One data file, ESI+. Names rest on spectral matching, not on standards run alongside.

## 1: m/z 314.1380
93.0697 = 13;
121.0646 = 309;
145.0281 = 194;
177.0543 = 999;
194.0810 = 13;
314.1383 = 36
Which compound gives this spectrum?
Level 2: feruloyltyramine | C18H19NO4 | [M+H]+ | COc1cc(C=CC(=O)NCCc2ccc(O)cc2)ccc1O. Compound class: Benzenoids / Phenols. Retention time: 6.5 min.
Annotated peaks: 93.0697 C7H9+; 121.0646 C8H9O+ (loss of C10H11NO3); 145.0281 C9H5O2+ (loss of C9H15NO2); 177.0543 C10H9O3+ feruloyl acylium; 194.0810 C10H12NO3+ (loss of C8H8O); 314.1383 C18H20NO4+ (precursor)

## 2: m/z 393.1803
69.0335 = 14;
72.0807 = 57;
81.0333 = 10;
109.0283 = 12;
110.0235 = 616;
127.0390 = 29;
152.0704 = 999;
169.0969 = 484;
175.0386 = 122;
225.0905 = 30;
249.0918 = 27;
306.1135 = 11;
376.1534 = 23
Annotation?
Ion C23H25N2O4+, likely [M+H]+ of C23H24N2O4; structure open. Estimated probability 0.74. Retention time: 6.6 min.
Annotated peaks: 72.0807 C4H10N+; 110.0235 C5H4NO2+; 152.0704 C8H10NO2+; 169.0969 C8H13N2O2+; 175.0386 C10H7O3+

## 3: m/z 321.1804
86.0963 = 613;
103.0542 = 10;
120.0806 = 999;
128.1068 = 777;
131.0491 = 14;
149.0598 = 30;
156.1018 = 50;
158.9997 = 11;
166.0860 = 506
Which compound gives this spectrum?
Ion C17H25N2O4+, likely [M+H]+ of C17H24N2O4; structure open. Likely class: Carboxylic acids and derivatives. Estimated probability 1.00. Retention time: 6.7 min.
Annotated peaks: 86.0963 C5H12N+; 120.0806 C8H10N+; 128.1068 C7H14NO+ (loss of C10H11NO3); 156.1018 C8H14NO2+ (loss of C9H11NO2); 166.0860 C9H12NO2+ (loss of C8H13NO2)
Ranked candidates for C17H24N2O4 [M+H]+: CC(=O)NC(CC(C)C)C(=O)NC(Cc1ccccc1)C(=O)O, p=0.20; CCC(C)C(NC(C)=O)C(=O)NC(Cc1ccccc1)C(=O)O (in silico), p=0.16; not listed, p=0.64

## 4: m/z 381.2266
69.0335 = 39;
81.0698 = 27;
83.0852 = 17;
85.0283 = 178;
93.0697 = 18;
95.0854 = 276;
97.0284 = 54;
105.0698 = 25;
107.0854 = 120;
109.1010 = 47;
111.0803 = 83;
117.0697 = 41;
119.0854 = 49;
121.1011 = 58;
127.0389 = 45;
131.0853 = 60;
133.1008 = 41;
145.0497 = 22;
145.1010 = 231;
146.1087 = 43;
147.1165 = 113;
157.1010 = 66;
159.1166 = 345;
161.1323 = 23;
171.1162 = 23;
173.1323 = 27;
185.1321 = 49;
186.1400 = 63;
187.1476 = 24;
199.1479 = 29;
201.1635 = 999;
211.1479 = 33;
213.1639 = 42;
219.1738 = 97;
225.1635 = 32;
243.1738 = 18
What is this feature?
Ion formula C21H33O6+; adduct and structure open. Likely class: Prenol lipids. Estimated probability 1.00. Retention time: 6.7 min.
Annotated peaks: 85.0283 C4H5O2+; 95.0854 C7H11+; 97.0284 C5H5O2+; 107.0854 C8H11+; 109.1010 C8H13+; 111.0803 C7H11O+; 117.0697 C9H9+; 119.0854 C9H11+; 121.1011 C9H13+; 127.0389 C6H7O3+; 131.0853 C10H11+; 133.1008 C10H13+; 145.1010 C11H13+; 147.1165 C11H15+; 157.1010 C12H13+; 159.1166 C12H15+; 185.1321 C14H17+ (loss of C7H16O6); 201.1635 C15H21+ (loss of C6H12O6); 213.1639 C16H21+ (loss of C5H12O6); 219.1738 C15H23O+ (loss of C6H10O5)

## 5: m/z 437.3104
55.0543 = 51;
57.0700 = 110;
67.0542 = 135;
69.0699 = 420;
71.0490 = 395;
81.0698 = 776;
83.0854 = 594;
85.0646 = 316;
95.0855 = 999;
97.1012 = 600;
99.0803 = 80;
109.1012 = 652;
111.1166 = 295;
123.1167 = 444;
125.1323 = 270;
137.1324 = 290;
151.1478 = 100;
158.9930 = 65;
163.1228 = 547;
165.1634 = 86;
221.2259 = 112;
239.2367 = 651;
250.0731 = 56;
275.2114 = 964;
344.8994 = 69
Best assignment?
Ion C22H45O8+, likely [M+H]+ of C22H44O8; structure open. Likely class: Fatty Acyls. Estimated probability 0.93. Retention time: 6.8 min.
Annotated peaks: 55.0543 C4H7+; 57.0700 C4H9+; 67.0542 C5H7+; 69.0699 C5H9+; 71.0490 C4H7O+; 81.0698 C6H9+; 83.0854 C6H11+; 85.0646 C5H9O+; 95.0855 C7H11+; 97.1012 C7H13+; 99.0803 C6H11O+; 109.1012 C8H13+; 111.1166 C8H15+; 123.1167 C9H15+; 125.1323 C9H17+; 137.1324 C10H17+; 151.1478 C11H19+; 165.1634 C12H21+; 221.2259 C16H29+; 239.2367 C16H31O+ (loss of C6H14O7)

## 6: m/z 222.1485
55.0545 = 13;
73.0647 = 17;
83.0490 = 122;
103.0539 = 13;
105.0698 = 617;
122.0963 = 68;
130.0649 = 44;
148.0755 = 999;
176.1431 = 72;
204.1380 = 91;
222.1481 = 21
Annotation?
Ion formula C13H20NO2+; adduct and structure open. Likely class: Fatty Acyls. Estimated probability 1.00. Retention time: 6.8 min.
Annotated peaks: 83.0490 C5H7O+ (loss of C8H13NO); 105.0698 C8H9+ (loss of C5H11NO2); 122.0963 C8H12N+ (loss of C5H8O2); 148.0755 C9H10NO+ (loss of C4H10O); 176.1431 C12H18N+ (loss of CH2O2); 204.1380 C13H18NO+ (loss of H2O); 222.1481 C13H20NO2+ (precursor)

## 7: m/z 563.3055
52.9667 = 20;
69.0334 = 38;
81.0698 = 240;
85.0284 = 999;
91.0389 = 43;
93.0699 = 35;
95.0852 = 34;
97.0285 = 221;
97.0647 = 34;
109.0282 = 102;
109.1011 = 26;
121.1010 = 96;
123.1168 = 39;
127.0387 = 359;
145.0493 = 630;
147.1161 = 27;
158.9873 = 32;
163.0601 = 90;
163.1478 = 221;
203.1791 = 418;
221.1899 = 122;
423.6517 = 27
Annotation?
Ion formula C27H47O12+; adduct and structure open. Estimated probability 1.00. Retention time: 6.9 min.
Annotated peaks: 81.0698 C6H9+; 85.0284 C4H5O2+; 91.0389 C3H7O3+; 97.0285 C5H5O2+; 109.0282 C6H5O2+; 121.1010 C9H13+; 127.0387 C6H7O3+; 145.0493 C6H9O4+; 163.0601 C6H11O5+; 163.1478 C12H19+; 203.1791 C15H23+; 221.1899 C15H25O+

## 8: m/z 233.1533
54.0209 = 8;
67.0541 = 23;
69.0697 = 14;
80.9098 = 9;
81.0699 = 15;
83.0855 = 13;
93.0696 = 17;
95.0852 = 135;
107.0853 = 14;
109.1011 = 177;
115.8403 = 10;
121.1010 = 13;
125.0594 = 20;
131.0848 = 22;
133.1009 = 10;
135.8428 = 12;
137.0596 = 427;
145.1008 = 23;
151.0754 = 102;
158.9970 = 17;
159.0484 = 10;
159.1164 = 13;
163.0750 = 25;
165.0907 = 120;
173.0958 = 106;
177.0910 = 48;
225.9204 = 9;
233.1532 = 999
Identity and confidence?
Ion C15H21O2+, likely [M+H]+ of C15H20O2; structure open. Estimated probability 0.73. Retention time: 6.9 min.
Annotated peaks: 67.0541 C5H7+ (loss of C10H14O2); 93.0696 C7H9+ (loss of C8H12O2); 95.0852 C7H11+ (loss of C8H10O2); 109.1011 C8H13+ (loss of C7H8O2); 125.0594 C7H9O2+ (loss of C8H12); 131.0848 C10H11+ (loss of C5H10O2); 137.0596 C8H9O2+ (loss of C7H12); 145.1008 C11H13+ (loss of C4H8O2); 151.0754 C9H11O2+ (loss of C6H10); 163.0750 C10H11O2+ (loss of C5H10); 165.0907 C10H13O2+ (loss of C5H8); 173.0958 C12H13O+ (loss of C3H8O); 177.0910 C11H13O2+ (loss of C4H8); 233.1532 C15H21O2+ (precursor)

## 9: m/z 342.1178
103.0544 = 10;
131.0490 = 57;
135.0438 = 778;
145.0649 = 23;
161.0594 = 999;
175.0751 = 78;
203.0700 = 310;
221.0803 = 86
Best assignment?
Ion formula C15H20NO8+; adduct and structure open. Estimated probability 0.95. Retention time: 6.9 min.
Annotated peaks: 131.0490 C9H7O+; 135.0438 C8H7O2+; 161.0594 C10H9O2+ (loss of C5H11NO6); 175.0751 C11H11O2+ (loss of C4H9NO6); 203.0700 C12H11O3+ (loss of C3H9NO5); 221.0803 C12H13O4+ (loss of C3H7NO4)

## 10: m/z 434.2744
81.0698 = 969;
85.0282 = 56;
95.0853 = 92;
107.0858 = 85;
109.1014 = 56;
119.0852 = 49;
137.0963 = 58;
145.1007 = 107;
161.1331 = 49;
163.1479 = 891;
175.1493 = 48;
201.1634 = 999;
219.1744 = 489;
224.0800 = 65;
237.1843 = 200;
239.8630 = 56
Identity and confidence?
Ion C21H40NO8+, likely [M+NH4]+ of C21H36O8; structure open. Likely class: Prenol lipids. Estimated probability 0.98. Retention time: 7.0 min.
Annotated peaks: 81.0698 C6H9+; 85.0282 C4H5O2+; 95.0853 C7H11+; 107.0858 C8H11+; 109.1014 C8H13+; 119.0852 C9H11+; 137.0963 C9H13O+; 145.1007 C11H13+; 161.1331 C12H17+; 163.1479 C12H19+; 201.1634 C15H21+; 219.1744 C15H23O+; 237.1843 C15H25O2+ (loss of C6H15NO6)

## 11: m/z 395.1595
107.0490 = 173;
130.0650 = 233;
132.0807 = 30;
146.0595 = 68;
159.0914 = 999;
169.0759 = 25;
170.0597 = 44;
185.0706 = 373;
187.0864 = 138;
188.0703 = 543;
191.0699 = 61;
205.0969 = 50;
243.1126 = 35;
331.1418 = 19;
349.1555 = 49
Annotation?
Ion C22H23N2O5+, likely [M+H]+ of C22H22N2O5; structure open. Likely class: Carboxylic acids and derivatives. Estimated probability 1.00. Retention time: 7.1 min.
Annotated peaks: 107.0490 C7H7O+; 130.0650 C9H8N+; 146.0595 C9H8NO+; 159.0914 C10H11N2+; 170.0597 C11H8NO+; 185.0706 C11H9N2O+; 187.0864 C11H11N2O+; 188.0703 C11H10NO2+; 191.0699 C11H11O3+; 205.0969 C11H13N2O2+ (loss of C11H10O3)
Ranked candidates for C22H22N2O5 [M+H]+: O=C(CCc1ccc(O)cc1)CC(=O)NC(Cc1c[nH]c2ccccc12)C(=O)O (in silico), p=0.21; not listed, p=0.79

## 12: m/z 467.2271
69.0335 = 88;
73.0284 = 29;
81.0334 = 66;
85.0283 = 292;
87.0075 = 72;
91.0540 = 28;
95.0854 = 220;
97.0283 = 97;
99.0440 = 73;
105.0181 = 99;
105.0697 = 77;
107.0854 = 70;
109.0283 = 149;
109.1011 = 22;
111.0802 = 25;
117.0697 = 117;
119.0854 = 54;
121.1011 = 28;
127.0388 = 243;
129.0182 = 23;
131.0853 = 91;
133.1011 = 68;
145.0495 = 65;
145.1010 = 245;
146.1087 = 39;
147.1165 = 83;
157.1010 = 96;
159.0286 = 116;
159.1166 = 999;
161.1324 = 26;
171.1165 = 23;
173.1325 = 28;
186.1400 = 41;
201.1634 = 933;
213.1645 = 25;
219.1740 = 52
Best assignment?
Ion formula C24H35O9+; adduct and structure open. Likely class: Prenol lipids. Estimated probability 0.99. Retention time: 7.2 min.
Annotated peaks: 69.0335 C4H5O+; 81.0334 C5H5O+; 85.0283 C4H5O2+; 87.0075 C3H3O3+; 95.0854 C7H11+; 97.0283 C5H5O2+; 99.0440 C5H7O2+; 105.0181 C3H5O4+; 105.0697 C8H9+; 107.0854 C8H11+; 109.0283 C6H5O2+; 117.0697 C9H9+; 119.0854 C9H11+; 127.0388 C6H7O3+; 131.0853 C10H11+; 133.1011 C10H13+; 145.0495 C6H9O4+; 145.1010 C11H13+; 147.1165 C11H15+; 157.1010 C12H13+; 159.0286 C6H7O5+; 159.1166 C12H15+; 201.1634 C15H21+; 219.1740 C15H23O+

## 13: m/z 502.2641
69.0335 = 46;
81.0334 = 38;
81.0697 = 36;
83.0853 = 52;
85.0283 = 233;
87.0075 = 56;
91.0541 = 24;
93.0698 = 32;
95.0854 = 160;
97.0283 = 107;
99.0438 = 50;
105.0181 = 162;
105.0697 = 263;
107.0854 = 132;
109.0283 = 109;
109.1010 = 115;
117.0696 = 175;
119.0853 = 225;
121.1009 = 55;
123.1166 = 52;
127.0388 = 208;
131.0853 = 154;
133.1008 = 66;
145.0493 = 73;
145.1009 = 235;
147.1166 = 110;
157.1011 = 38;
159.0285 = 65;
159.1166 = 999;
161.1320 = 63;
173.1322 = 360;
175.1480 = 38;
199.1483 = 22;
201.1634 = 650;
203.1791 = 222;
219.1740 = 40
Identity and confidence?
Ion C24H40NO10+, likely [M+NH4]+ of C24H36O10; structure open. Likely class: Prenol lipids. Estimated probability 0.98. Retention time: 7.2 min.
Annotated peaks: 69.0335 C4H5O+; 83.0853 C6H11+; 85.0283 C4H5O2+; 87.0075 C3H3O3+; 95.0854 C7H11+; 97.0283 C5H5O2+; 99.0438 C5H7O2+; 105.0181 C3H5O4+; 105.0697 C8H9+; 107.0854 C8H11+; 109.0283 C6H5O2+; 109.1010 C8H13+; 117.0696 C9H9+; 119.0853 C9H11+; 121.1009 C9H13+; 123.1166 C9H15+; 127.0388 C6H7O3+; 131.0853 C10H11+; 133.1008 C10H13+; 145.0493 C6H9O4+; 145.1009 C11H13+; 147.1166 C11H15+; 159.0285 C6H7O5+; 159.1166 C12H15+; 161.1320 C12H17+; 173.1322 C13H17+; 201.1634 C15H21+; 203.1791 C15H23+; 219.1740 C15H23O+

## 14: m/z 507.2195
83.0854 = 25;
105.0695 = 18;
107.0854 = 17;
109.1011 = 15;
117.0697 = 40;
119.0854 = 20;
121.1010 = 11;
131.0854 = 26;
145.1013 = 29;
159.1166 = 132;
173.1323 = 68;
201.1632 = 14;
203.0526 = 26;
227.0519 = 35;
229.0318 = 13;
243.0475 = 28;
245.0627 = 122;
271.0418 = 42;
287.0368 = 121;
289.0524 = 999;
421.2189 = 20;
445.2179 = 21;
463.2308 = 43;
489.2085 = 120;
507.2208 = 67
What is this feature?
Ion C24H36NaO10+, likely [M+Na]+ of C24H36O10; structure open. Likely class: Prenol lipids. Estimated probability 0.99. Retention time: 7.2 min.
Annotated peaks: 159.1166 C12H15+; 173.1323 C13H17+; 245.0627 C8H14NaO7+; 271.0418 C9H12NaO8+; 287.0368 C9H12NaO9+; 289.0524 C9H14NaO9+; 463.2308 C23H36NaO8+ (loss of CO2); 489.2085 C24H34NaO9+ (loss of H2O); 507.2208 C24H36NaO10+ (precursor)

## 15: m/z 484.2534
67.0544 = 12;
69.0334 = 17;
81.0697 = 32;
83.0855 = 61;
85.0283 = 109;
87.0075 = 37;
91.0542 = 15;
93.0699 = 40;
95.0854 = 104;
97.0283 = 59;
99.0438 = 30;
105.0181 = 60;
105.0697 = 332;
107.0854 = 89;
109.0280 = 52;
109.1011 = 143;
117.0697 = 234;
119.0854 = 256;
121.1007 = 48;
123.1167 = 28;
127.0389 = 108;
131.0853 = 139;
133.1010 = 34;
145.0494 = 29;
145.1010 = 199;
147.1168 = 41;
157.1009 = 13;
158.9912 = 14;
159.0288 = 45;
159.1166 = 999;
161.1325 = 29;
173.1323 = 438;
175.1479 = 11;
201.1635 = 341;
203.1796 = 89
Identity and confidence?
Ion C24H38NO9+, likely [M+NH4]+ of C24H34O9; structure open. Estimated probability 0.90. Retention time: 7.2 min.
Annotated peaks: 83.0855 C6H11+; 85.0283 C4H5O2+; 93.0699 C7H9+; 95.0854 C7H11+; 97.0283 C5H5O2+; 105.0181 C3H5O4+; 105.0697 C8H9+; 107.0854 C8H11+; 109.0280 C6H5O2+; 109.1011 C8H13+; 117.0697 C9H9+; 119.0854 C9H11+; 121.1007 C9H13+; 127.0389 C6H7O3+; 131.0853 C10H11+; 145.1010 C11H13+; 147.1168 C11H15+; 159.0288 C6H7O5+; 159.1166 C12H15+; 173.1323 C13H17+; 201.1635 C15H21+; 203.1796 C15H23+

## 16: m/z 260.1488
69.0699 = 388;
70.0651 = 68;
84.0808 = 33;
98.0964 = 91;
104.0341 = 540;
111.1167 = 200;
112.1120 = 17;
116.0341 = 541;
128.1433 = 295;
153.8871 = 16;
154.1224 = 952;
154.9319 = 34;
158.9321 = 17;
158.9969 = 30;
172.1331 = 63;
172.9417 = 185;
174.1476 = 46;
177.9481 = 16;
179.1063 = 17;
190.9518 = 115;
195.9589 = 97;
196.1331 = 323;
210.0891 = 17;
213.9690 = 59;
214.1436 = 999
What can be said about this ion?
Ion C12H22NO5+, likely [M+H]+ of C12H21NO5; structure open. Estimated probability 0.96. Retention time: 7.2 min.
Annotated peaks: 69.0699 C5H9+ (loss of C7H13NO5); 70.0651 C4H8N+ (loss of C8H14O5); 98.0964 C6H12N+ (loss of C6H10O5); 104.0341 C3H6NO3+ (loss of C9H16O2); 111.1167 C8H15+ (loss of C4H7NO5); 116.0341 C4H6NO3+ (loss of C8H16O2); 128.1433 C8H18N+ (loss of C4H4O5); 154.1224 C9H16NO+ (loss of C3H6O4); 172.1331 C9H18NO2+ (loss of C3H4O3); 196.1331 C11H18NO2+ (loss of CH2O2 + H2O); 214.1436 C11H20NO3+ (loss of CH2O2)

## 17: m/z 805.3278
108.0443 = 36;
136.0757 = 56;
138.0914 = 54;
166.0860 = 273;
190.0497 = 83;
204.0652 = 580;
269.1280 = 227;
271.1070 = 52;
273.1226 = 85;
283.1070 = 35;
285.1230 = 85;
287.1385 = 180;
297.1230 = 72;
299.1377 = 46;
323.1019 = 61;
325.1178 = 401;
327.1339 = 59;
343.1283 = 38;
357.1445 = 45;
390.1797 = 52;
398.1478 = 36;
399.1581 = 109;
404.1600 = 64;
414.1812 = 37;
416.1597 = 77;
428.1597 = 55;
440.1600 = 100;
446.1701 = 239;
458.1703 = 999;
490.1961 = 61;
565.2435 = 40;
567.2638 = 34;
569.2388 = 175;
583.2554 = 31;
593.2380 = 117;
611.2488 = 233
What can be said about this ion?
Tentative: Ep-PxB-5 (C41H48N4O13, [M+H]+), C=CC1=C(C)C(=Cc2[nH]c(C3c4[nH]c(Cc5[nH]c(C=O)c(C)c5CCOC5OC(CO)C(O)C(O)C5O)c(C)c4C(=O)C3C(=O)OC)c(CCC(=O)O)c2C)NC1=O, or a close isomer. Retention time: 7.2 min.
Annotated peaks: 136.0757 C8H10NO+; 138.0914 C8H12NO+; 166.0860 C9H12NO2+; 190.0497 C10H8NO3+; 204.0652 C11H10NO3+; 269.1280 C16H17N2O2+; 271.1070 C15H15N2O3+; 273.1226 C15H17N2O3+; 283.1070 C16H15N2O3+; 287.1385 C16H19N2O3+; 297.1230 C17H17N2O3+; 299.1377 C17H19N2O3+; 323.1019 C18H15N2O4+; 325.1178 C18H17N2O4+; 327.1339 C18H19N2O4+; 357.1445 C19H21N2O5+; 390.1797 C23H24N3O3+; 399.1581 C26H23O4+; 404.1600 C23H22N3O4+; 414.1812 C25H24N3O3+; 416.1597 C24H22N3O4+; 428.1597 C25H22N3O4+; 440.1600 C26H22N3O4+; 446.1701 C25H24N3O5+; 458.1703 C26H24N3O5+; 490.1961 C27H28N3O6+; 583.2554 C33H35N4O6+

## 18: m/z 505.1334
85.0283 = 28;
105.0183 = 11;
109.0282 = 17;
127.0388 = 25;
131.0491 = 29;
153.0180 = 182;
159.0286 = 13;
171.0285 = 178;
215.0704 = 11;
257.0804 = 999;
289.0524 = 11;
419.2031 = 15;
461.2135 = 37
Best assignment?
Ion C24H25O12+, likely [M+H]+ of C24H24O12; structure open. Likely class: Flavonoids. Estimated probability 0.99. Retention time: 7.2 min.
Annotated peaks: 153.0180 C7H5O4+; 171.0285 C7H7O5+; 257.0804 C15H13O4+
Ranked candidates for C24H24O12 [M+H]+: O=C(O)CC(=O)OCC1OC(Oc2cc(O)c3c(c2)OC(c2ccccc2)CC3=O)C(O)C(O)C1O (in silico), p=0.21; not listed, p=0.79

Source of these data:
Organism or sample type: Nicotiana benthamiana
Mass spectrometer: Q Exactive
Run details: genotype: transient expression of PmSPS1 and CYP719A26
Data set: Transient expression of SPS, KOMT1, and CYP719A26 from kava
Tags: PmCYP719A26, kava
Accession: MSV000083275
